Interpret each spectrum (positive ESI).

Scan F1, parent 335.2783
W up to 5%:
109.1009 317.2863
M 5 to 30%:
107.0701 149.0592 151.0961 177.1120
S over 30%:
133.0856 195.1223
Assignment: C18H39O5+; most likely C18H38O5 as [M+H]+. No structure assigned. RT = 936 s.
Possible structures for C18H38O5 [M+H]+ (probability): 2-[2-[2-(2-decoxyethoxy)ethoxy]ethoxy]ethanol, CCCCCCCCCCOCCOCCOCCOCCO: 0.43; other: 0.57

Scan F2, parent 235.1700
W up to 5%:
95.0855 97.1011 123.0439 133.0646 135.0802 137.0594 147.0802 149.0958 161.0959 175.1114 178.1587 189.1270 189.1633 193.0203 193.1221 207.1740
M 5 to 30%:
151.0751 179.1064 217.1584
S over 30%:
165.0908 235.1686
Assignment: C15H23O2+; most likely C15H22O2 as [M+H]+. No structure assigned. Class: Organooxygen compounds. RT = 955 s

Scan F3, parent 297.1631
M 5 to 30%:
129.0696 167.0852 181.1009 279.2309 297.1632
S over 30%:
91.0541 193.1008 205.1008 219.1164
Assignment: Ion formula C23H21+; adduct and structure open. RT = 960 s

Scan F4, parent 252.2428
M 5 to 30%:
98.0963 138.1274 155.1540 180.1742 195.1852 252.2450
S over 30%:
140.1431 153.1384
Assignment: C15H30N3+; most likely C15H29N3 as [M+H]+. No structure assigned. RT = 963 s

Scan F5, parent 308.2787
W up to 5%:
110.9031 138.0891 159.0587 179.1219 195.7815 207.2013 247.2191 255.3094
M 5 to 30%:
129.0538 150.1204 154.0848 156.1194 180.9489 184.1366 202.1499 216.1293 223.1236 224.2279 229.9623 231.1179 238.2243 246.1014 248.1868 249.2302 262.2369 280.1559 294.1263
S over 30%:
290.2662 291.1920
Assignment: Unassigned. RT = 970 s

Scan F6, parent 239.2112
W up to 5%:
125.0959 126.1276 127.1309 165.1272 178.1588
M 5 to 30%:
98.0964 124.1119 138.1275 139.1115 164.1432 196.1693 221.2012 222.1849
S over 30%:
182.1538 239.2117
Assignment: C14H27N2O+; most likely C14H26N2O as [M+H]+. No structure assigned. RT = 972 s

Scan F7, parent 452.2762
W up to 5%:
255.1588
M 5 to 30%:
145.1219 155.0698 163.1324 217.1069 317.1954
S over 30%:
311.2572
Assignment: [M+H]+ of LPE 16:1, C21H42NO7P (rule-based lipid annotation). RT = 974 s

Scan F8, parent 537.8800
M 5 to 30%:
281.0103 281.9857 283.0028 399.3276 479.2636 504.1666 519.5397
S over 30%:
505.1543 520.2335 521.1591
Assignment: No annotation. RT = 992 s

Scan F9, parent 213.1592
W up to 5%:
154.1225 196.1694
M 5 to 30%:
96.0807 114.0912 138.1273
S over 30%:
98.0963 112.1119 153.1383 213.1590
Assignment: C11H21N2O2+; most likely C11H20N2O2 as [M+H]+. No structure assigned. RT = 1015 s

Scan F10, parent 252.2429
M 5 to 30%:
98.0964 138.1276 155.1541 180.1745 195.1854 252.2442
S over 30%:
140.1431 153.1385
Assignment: Fragment formulas: 153.1385 C9H17N2+, 140.1431 C9H18N+. C15H30N3+; most likely C15H29N3 as [M+H]+. No structure assigned. RT = 1029 s

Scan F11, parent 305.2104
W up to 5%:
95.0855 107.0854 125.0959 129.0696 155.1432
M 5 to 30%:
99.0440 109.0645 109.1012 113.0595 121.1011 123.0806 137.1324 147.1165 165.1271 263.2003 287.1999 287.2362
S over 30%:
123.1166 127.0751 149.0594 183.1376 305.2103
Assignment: Ion formula C19H29O3+; adduct and structure open. RT = 1045 s

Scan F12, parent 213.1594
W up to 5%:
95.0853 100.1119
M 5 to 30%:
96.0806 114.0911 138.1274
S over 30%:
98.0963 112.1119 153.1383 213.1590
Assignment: C11H21N2O2+; most likely C11H20N2O2 as [M+H]+. No structure assigned. RT = 1085 s

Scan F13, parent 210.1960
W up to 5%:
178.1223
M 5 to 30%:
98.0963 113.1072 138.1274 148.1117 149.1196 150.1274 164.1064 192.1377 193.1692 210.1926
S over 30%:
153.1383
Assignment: Main product ions: 153.1383 C9H17N2+, 138.1274 C9H16N+. C12H24N3+; most likely C12H23N3 as [M+H]+. No structure assigned. RT = 1115 s

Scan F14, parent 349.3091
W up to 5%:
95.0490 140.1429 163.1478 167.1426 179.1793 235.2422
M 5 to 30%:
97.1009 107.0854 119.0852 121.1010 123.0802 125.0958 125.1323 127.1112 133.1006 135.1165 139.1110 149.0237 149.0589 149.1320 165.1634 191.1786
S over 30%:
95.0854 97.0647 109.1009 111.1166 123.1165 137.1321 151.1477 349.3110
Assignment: Peaks explained: 151.1477 C11H19+, 123.1165 C9H15+, 109.1009 C8H13+, 95.0854 C7H11+. Ion formula C23H41O2+; adduct and structure open. RT = 1121 s

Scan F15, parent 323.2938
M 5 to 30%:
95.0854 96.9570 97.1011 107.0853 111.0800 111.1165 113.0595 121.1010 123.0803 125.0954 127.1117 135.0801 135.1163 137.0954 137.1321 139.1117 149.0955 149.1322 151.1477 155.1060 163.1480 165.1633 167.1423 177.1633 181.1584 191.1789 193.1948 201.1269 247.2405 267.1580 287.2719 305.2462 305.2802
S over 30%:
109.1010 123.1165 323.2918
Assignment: Ion formula C21H39O2+; adduct and structure open. RT = 1126 s

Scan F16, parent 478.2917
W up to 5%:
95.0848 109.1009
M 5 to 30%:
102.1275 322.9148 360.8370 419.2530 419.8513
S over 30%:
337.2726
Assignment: Peaks explained: 419.2530 C21H40O6P+, 337.2726 C21H37O3+, 102.1275 C6H16N+. [M+H]+ of LPE 18:2, C23H44NO7P (rule-based lipid annotation). RT = 1130 s

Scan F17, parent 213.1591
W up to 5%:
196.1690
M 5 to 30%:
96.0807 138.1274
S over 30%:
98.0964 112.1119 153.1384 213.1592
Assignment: Ion formula C11H21N2O2+; adduct and structure open. RT = 1144 s

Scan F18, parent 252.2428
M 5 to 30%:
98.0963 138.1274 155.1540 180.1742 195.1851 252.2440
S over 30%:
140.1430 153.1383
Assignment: Fragment formulas: 195.1851 C12H23N2+, 180.1742 C12H22N+, 153.1383 C9H17N2+, 140.1430 C9H18N+. C15H30N3+; most likely C15H29N3 as [M+H]+. No structure assigned. RT = 1151 s

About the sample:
Source: Homo sapiens
Instrument: LTQ Orbitrap Velos
Method: lipidomics, positive mode, LTQ Orbitrap Velos, HSS T3 column
Material: primary human airway epithelial cells
Extract: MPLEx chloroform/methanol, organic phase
Time: 48 h
Treatment: mock infection
Data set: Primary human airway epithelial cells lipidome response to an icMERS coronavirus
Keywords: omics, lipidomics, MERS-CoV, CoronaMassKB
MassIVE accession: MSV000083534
